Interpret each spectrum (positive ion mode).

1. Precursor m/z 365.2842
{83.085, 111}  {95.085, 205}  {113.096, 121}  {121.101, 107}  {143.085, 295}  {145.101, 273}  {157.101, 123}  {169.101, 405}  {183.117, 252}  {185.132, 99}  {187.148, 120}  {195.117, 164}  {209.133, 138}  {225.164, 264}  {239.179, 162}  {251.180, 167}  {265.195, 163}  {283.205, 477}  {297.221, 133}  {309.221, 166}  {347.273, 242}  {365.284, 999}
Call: The ion is C26H37O+. Elutes at 268 s.
Peak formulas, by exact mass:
365.284 = precursor
347.273 = C26H35+
309.221 = C22H29O+
297.221 = C21H29O+
283.205 = C20H27O+
265.195 = C20H25+
251.180 = C19H23+
239.179 = C18H23+
225.164 = C17H21+
209.133 = C16H17+
195.117 = C15H15+
187.148 = C14H19+
185.132 = C14H17+
183.117 = C14H15+
169.101 = C13H13+
157.101 = C12H13+
145.101 = C11H13+
143.085 = C11H11+
121.101 = C9H13+
113.096 = C7H13O+
95.085 = C7H11+
83.085 = C6H11+

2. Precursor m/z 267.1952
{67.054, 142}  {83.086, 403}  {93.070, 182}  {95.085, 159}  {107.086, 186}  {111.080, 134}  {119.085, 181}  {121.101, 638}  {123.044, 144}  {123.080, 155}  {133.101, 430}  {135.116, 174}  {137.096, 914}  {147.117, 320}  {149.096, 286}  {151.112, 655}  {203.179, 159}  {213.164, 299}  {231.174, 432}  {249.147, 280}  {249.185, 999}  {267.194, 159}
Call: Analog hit: FA 18:2;O3 | [M+H-2H2O]+ | delta -26.0157 | -C2H2. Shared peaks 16, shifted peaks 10. Ion formula C16H27O3+. Treat the relationship as a lead only. Elutes at 267 s.
Peak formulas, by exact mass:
267.194 = precursor
249.185 = C16H25O2+
231.174 = C16H23O+
213.164 = C16H21+
203.179 = C15H23+
151.112 = C10H15O+
149.096 = C10H13O+
147.117 = C11H15+
137.096 = C9H13O+
135.116 = C10H15+
133.101 = C10H13+
123.080 = C8H11O+
121.101 = C9H13+
119.085 = C9H11+
111.080 = C7H11O+
107.086 = C8H11+
95.085 = C7H11+
93.070 = C7H9+
83.086 = C6H11+
67.054 = C5H7+

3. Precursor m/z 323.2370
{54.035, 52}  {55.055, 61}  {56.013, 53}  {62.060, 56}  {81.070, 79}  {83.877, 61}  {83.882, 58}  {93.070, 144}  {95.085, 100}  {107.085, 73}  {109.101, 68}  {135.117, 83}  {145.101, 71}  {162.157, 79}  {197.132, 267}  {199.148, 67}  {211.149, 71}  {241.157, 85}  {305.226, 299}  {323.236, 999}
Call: Precursor ion composition C23H31O+; no structure assigned. Elutes at 285 s.
Peak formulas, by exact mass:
323.236 = precursor
305.226 = C23H29+
211.149 = C16H19+
199.148 = C15H19+
197.132 = C15H17+
145.101 = C11H13+
135.117 = C10H15+
109.101 = C8H13+
107.085 = C8H11+
95.085 = C7H11+
93.070 = C7H9+
81.070 = C6H9+
55.055 = C4H7+

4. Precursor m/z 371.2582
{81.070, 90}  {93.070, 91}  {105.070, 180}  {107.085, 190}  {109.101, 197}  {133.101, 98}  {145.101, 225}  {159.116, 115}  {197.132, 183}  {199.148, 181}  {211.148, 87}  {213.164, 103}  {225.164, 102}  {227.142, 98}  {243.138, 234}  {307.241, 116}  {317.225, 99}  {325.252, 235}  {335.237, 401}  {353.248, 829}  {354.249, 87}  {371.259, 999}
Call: The ion is C24H35O3+. Likely class: Steroids and steroid derivatives. Elutes at 278 s.
Peak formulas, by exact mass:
371.259 = precursor
353.248 = C24H33O2+
335.237 = C24H31O+
325.252 = C23H33O+
243.138 = C16H19O2+
227.142 = C16H19O+
225.164 = C17H21+
213.164 = C16H21+
211.148 = C16H19+
199.148 = C15H19+
197.132 = C15H17+
159.116 = C12H15+
145.101 = C11H13+
133.101 = C10H13+
109.101 = C8H13+
107.085 = C8H11+
105.070 = C8H9+
93.070 = C7H9+
81.070 = C6H9+

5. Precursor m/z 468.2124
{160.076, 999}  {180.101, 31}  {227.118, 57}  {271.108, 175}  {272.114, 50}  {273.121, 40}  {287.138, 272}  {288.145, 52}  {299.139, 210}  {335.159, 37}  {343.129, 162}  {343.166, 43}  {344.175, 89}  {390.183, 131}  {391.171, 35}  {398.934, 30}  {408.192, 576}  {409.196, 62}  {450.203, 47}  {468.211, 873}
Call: Likely formula C25H29N3O6 ([M+H]+, ion C25H30N3O6+). Elutes at 264 s.
Peak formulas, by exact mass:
468.211 = precursor
450.203 = C25H28N3O5+
408.192 = C23H26N3O4+
344.175 = C22H22N3O+
343.166 = C19H23N2O4+
343.129 = C18H19N2O5+
299.139 = C17H19N2O3+
287.138 = C16H19N2O3+
271.108 = C15H15N2O3+
227.118 = C14H15N2O+
160.076 = C10H10NO+

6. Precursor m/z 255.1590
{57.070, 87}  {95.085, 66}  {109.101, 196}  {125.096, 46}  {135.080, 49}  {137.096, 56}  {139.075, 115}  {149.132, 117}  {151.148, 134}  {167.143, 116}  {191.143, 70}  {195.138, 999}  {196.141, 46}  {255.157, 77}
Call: Likely formula C14H22O4 ([M+H]+, ion C14H23O4+). Elutes at 285 s.
Peak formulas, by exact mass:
255.157 = precursor
195.138 = C12H19O2+
191.143 = C13H19O+
167.143 = C11H19O+
151.148 = C11H19+
149.132 = C11H17+
139.075 = C8H11O2+
137.096 = C9H13O+
135.080 = C9H11O+
125.096 = C8H13O+
109.101 = C8H13+
95.085 = C7H11+
57.070 = C4H9+

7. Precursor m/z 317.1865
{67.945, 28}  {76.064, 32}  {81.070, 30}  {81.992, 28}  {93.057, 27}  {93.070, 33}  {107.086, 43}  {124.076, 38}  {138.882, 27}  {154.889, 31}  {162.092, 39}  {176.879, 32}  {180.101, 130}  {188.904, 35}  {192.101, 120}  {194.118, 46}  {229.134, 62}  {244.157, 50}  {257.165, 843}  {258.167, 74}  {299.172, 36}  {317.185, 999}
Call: Likely formula C18H24N2O3 ([M+H]+, ion C18H25N2O3+). Elutes at 282 s.
Peak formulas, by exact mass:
317.185 = precursor
257.165 = C16H21N2O+
229.134 = C14H17N2O+
194.118 = C11H16NO2+
192.101 = C11H14NO2+
180.101 = C10H14NO2+
162.092 = C10H12NO+
124.076 = C7H10NO+
107.086 = C8H11+

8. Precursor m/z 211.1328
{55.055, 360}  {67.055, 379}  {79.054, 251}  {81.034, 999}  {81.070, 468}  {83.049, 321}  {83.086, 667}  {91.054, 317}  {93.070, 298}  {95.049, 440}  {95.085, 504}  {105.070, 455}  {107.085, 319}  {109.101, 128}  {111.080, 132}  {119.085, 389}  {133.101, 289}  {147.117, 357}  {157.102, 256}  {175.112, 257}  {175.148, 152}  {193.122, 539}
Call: The ion is C12H19O3+. Elutes at 283 s.
Chance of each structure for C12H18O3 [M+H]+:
0.47 2-furan-octanoic acid, O=C(O)CCCCCCCc1ccco1
0.53 something else
Peak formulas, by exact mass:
193.122 = C12H17O2+
175.112 = C12H15O+
157.102 = C12H13+
147.117 = C11H15+
133.101 = C10H13+
119.085 = C9H11+
111.080 = C7H11O+
109.101 = C8H13+
107.085 = C8H11+
105.070 = C8H9+
95.085 = C7H11+
95.049 = C6H7O+
93.070 = C7H9+
91.054 = C7H7+
83.086 = C6H11+
83.049 = C5H7O+
81.070 = C6H9+
81.034 = C5H5O+
79.054 = C6H7+
67.055 = C5H7+
55.055 = C4H7+

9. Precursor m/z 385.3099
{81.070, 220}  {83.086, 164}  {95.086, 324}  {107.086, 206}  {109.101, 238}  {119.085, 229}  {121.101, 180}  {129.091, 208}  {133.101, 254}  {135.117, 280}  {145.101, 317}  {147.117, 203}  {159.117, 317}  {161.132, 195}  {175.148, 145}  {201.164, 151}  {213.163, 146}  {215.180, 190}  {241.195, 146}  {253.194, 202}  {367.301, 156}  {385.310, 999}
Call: The ion is C26H41O2+. Elutes at 286 s.
Peak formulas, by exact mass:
385.310 = precursor
367.301 = C26H39O+
253.194 = C19H25+
241.195 = C18H25+
215.180 = C16H23+
213.163 = C16H21+
201.164 = C15H21+
175.148 = C13H19+
161.132 = C12H17+
159.117 = C12H15+
147.117 = C11H15+
145.101 = C11H13+
135.117 = C10H15+
133.101 = C10H13+
129.091 = C7H13O2+
121.101 = C9H13+
119.085 = C9H11+
109.101 = C8H13+
107.086 = C8H11+
95.086 = C7H11+
83.086 = C6H11+
81.070 = C6H9+

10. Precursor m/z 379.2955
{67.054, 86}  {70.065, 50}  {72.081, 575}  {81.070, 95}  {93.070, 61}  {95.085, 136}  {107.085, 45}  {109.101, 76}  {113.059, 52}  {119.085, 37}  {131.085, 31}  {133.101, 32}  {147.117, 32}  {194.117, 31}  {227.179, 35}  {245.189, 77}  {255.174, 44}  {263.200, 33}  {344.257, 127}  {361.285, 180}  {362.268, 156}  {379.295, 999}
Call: Likely formula C22H38N2O3 ([M+H]+, ion C22H39N2O3+). Elutes at 267 s.
Peak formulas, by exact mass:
379.295 = precursor
362.268 = C22H36NO3+
361.285 = C22H37N2O2+
344.257 = C22H34NO2+
263.200 = C17H27O2+
245.189 = C17H25O+
194.117 = C11H16NO2+
147.117 = C11H15+
133.101 = C10H13+
131.085 = C10H11+
119.085 = C9H11+
113.059 = C6H9O2+
109.101 = C8H13+
107.085 = C8H11+
95.085 = C7H11+
93.070 = C7H9+
81.070 = C6H9+
72.081 = C4H10N+
70.065 = C4H8N+
67.054 = C5H7+

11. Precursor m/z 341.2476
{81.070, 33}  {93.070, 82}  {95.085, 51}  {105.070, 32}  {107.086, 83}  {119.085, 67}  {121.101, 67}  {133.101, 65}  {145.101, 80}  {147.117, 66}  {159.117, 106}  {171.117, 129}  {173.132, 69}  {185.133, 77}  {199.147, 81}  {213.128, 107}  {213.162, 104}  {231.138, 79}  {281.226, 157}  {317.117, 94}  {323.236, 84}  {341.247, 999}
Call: Likely formula C23H36O4 ([M+H-2H2O]+, ion C23H33O2+). Likely class: Steroids and steroid derivatives. Elutes at 273 s.
Chance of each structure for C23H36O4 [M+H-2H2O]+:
0.08 CC(CC(=O)O)C1CCC2C3C=CC4CC(O)CCC4(C)C3CC(O)C12C
0.03 CC(CC(=O)O)C1C=CC2C3C(O)CC4CC(O)CCC4(C)C3CCC12C (in silico)
0.89 something else
Peak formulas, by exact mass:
341.247 = precursor
323.236 = C23H31O+
281.226 = C21H29+
231.138 = C15H19O2+
213.128 = C15H17O+
199.147 = C15H19+
185.133 = C14H17+
173.132 = C13H17+
171.117 = C13H15+
159.117 = C12H15+
147.117 = C11H15+
145.101 = C11H13+
133.101 = C10H13+
121.101 = C9H13+
119.085 = C9H11+
107.086 = C8H11+
105.070 = C8H9+
95.085 = C7H11+
93.070 = C7H9+
81.070 = C6H9+

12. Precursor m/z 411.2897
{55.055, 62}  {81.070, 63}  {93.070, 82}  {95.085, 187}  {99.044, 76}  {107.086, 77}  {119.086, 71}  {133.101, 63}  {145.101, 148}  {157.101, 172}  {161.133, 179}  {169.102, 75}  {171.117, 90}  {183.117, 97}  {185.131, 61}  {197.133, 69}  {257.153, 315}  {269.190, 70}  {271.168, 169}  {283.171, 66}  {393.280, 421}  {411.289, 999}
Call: The ion is C27H39O3+. Elutes at 281 s.
Peak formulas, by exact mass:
411.289 = precursor
393.280 = C27H37O2+
271.168 = C18H23O2+
269.190 = C19H25O+
257.153 = C17H21O2+
197.133 = C15H17+
185.131 = C14H17+
183.117 = C14H15+
171.117 = C13H15+
169.102 = C13H13+
161.133 = C12H17+
157.101 = C12H13+
145.101 = C11H13+
133.101 = C10H13+
119.086 = C9H11+
107.086 = C8H11+
99.044 = C5H7O2+
95.085 = C7H11+
93.070 = C7H9+
81.070 = C6H9+
55.055 = C4H7+

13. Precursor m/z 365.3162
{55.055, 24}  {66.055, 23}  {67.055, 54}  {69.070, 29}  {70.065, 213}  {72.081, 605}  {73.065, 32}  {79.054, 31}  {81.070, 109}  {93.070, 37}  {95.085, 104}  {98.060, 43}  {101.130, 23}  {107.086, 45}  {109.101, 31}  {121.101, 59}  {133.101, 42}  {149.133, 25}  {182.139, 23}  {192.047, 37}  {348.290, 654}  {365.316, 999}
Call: The ion is C22H41N2O2+. Elutes at 276 s.
Peak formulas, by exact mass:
365.316 = precursor
348.290 = C22H38NO2+
133.101 = C10H13+
121.101 = C9H13+
109.101 = C8H13+
107.086 = C8H11+
98.060 = C5H8NO+
95.085 = C7H11+
93.070 = C7H9+
81.070 = C6H9+
79.054 = C6H7+
73.065 = C4H9O+
72.081 = C4H10N+
70.065 = C4H8N+
69.070 = C5H9+
67.055 = C5H7+

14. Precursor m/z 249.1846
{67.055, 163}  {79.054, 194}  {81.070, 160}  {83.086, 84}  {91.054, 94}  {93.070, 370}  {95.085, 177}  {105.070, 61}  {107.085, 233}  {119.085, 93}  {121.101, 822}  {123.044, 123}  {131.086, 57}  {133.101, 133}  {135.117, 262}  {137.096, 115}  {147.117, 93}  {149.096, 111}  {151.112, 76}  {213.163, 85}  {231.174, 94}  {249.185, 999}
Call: The ion is C16H25O2+. Elutes at 266 s.
Peak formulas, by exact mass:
249.185 = precursor
231.174 = C16H23O+
213.163 = C16H21+
151.112 = C10H15O+
149.096 = C10H13O+
147.117 = C11H15+
137.096 = C9H13O+
135.117 = C10H15+
133.101 = C10H13+
131.086 = C10H11+
123.044 = C7H7O2+
121.101 = C9H13+
119.085 = C9H11+
107.085 = C8H11+
105.070 = C8H9+
95.085 = C7H11+
93.070 = C7H9+
91.054 = C7H7+
83.086 = C6H11+
81.070 = C6H9+
79.054 = C6H7+
67.055 = C5H7+

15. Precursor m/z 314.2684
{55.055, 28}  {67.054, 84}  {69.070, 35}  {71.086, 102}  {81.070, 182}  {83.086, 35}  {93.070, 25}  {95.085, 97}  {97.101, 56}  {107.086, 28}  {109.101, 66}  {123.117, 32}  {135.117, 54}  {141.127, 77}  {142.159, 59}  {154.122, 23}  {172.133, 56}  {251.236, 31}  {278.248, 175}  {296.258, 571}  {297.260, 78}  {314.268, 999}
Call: The ion is C18H36NO3+. Elutes at 275 s.
Peak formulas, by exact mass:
314.268 = precursor
296.258 = C18H34NO2+
278.248 = C18H32NO+
251.236 = C17H31O+
172.133 = C9H18NO2+
154.122 = C9H16NO+
142.159 = C9H20N+
141.127 = C9H17O+
135.117 = C10H15+
123.117 = C9H15+
109.101 = C8H13+
107.086 = C8H11+
97.101 = C7H13+
95.085 = C7H11+
93.070 = C7H9+
83.086 = C6H11+
81.070 = C6H9+
71.086 = C5H11+
69.070 = C5H9+
67.054 = C5H7+
55.055 = C4H7+

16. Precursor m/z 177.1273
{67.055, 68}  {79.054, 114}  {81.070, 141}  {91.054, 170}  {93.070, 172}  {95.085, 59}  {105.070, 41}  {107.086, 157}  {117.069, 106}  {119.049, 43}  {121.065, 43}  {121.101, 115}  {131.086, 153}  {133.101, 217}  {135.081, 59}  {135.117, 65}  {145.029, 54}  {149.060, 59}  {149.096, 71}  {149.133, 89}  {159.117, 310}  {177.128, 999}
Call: The ion is C12H17O+. Elutes at 265 s.
Peak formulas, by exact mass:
177.128 = precursor
159.117 = C12H15+
149.096 = C10H13O+
135.117 = C10H15+
135.081 = C9H11O+
133.101 = C10H13+
131.086 = C10H11+
121.101 = C9H13+
121.065 = C8H9O+
119.049 = C8H7O+
117.069 = C9H9+
107.086 = C8H11+
105.070 = C8H9+
95.085 = C7H11+
93.070 = C7H9+
91.054 = C7H7+
81.070 = C6H9+
79.054 = C6H7+
67.055 = C5H7+

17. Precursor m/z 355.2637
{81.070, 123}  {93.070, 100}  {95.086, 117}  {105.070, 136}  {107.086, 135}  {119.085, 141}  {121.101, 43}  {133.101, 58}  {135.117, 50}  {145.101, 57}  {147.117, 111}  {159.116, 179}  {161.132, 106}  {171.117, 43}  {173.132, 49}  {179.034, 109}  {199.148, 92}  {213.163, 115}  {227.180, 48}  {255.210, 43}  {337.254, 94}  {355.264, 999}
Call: Likely formula C24H38O4 ([M+H-2H2O]+, ion C24H35O2+). Likely class: Steroids and steroid derivatives. Elutes at 281 s.
Chance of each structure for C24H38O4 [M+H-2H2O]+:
0.19 Apocholic acid, CC(CCC(=O)O)C1CCC2=C3CCC4CC(O)CCC4(C)C3CC(O)C21C
0.11 CC(CCC(=O)O)C1CCC2C3C(O)CC4CCC=CC4(C)C3CC(O)C12C
0.70 something else
Peak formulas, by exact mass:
355.264 = precursor
255.210 = C19H27+
227.180 = C17H23+
213.163 = C16H21+
199.148 = C15H19+
173.132 = C13H17+
171.117 = C13H15+
161.132 = C12H17+
159.116 = C12H15+
147.117 = C11H15+
145.101 = C11H13+
135.117 = C10H15+
133.101 = C10H13+
121.101 = C9H13+
119.085 = C9H11+
107.086 = C8H11+
105.070 = C8H9+
95.086 = C7H11+
93.070 = C7H9+
81.070 = C6H9+

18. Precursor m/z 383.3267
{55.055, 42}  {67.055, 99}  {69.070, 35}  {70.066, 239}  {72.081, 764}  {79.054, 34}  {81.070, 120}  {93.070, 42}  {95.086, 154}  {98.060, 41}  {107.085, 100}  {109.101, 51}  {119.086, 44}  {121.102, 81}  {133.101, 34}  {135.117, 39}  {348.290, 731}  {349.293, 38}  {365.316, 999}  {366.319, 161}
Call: Likely formula C22H42N2O3 ([M+H]+, ion C22H43N2O3+). Elutes at 275 s.
Peak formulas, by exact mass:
365.316 = C22H41N2O2+
348.290 = C22H38NO2+
121.102 = C9H13+
119.086 = C9H11+
109.101 = C8H13+
107.085 = C8H11+
98.060 = C5H8NO+
95.086 = C7H11+
93.070 = C7H9+
81.070 = C6H9+
72.081 = C4H10N+
70.066 = C4H8N+
67.055 = C5H7+
55.055 = C4H7+

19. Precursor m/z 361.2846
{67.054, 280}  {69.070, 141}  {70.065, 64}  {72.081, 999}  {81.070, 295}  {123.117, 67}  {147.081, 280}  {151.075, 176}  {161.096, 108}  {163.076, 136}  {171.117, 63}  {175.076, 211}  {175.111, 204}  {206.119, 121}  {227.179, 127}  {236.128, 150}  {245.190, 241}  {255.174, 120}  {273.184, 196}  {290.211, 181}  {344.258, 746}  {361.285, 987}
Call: Likely formula C22H36N2O2 ([M+H]+, ion C22H37N2O2+). Elutes at 274 s.
Peak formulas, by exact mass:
361.285 = precursor
344.258 = C22H34NO2+
290.211 = C18H28NO2+
273.184 = C18H25O2+
245.190 = C17H25O+
227.179 = C17H23+
175.111 = C12H15O+
175.076 = C11H11O2+
171.117 = C13H15+
163.076 = C10H11O2+
161.096 = C11H13O+
151.075 = C9H11O2+
147.081 = C10H11O+
123.117 = C9H15+
81.070 = C6H9+
72.081 = C4H10N+
70.065 = C4H8N+
69.070 = C5H9+
67.054 = C5H7+

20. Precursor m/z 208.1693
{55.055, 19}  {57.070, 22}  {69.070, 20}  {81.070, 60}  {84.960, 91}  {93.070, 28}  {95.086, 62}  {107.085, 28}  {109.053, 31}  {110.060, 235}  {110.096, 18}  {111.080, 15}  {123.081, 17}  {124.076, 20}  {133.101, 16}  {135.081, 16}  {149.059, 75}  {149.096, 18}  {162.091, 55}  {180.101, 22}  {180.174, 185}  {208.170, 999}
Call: The ion is C13H22NO+. Elutes at 274 s.
Chance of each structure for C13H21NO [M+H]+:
0.50 5-octyl-1H-pyrrole-2-carbaldehyde, CCCCCCCCc1ccc(C=O)[nH]1
0.08 5-octyl-1H-pyrrole-3-carbaldehyde, CCCCCCCCc1cc(C=O)c[nH]1
0.42 something else
Peak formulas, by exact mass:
208.170 = precursor
180.174 = C12H22N+
149.096 = C10H13O+
135.081 = C9H11O+
133.101 = C10H13+
124.076 = C7H10NO+
123.081 = C8H11O+
111.080 = C7H11O+
110.096 = C7H12N+
110.060 = C6H8NO+
109.053 = C6H7NO+•
107.085 = C8H11+
95.086 = C7H11+
93.070 = C7H9+
81.070 = C6H9+
69.070 = C5H9+
57.070 = C4H9+
55.055 = C4H7+

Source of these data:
Species: Homo sapiens
Mass spectrometer: Q Exactive
Sample: extract: ethanol-water (9:1); time: visit 1; material: stool; method: C18 reverse phase, positive mode, Q Exactive; treatment: sleep restriction/sleep loss
Title: ONR Primary - Stool
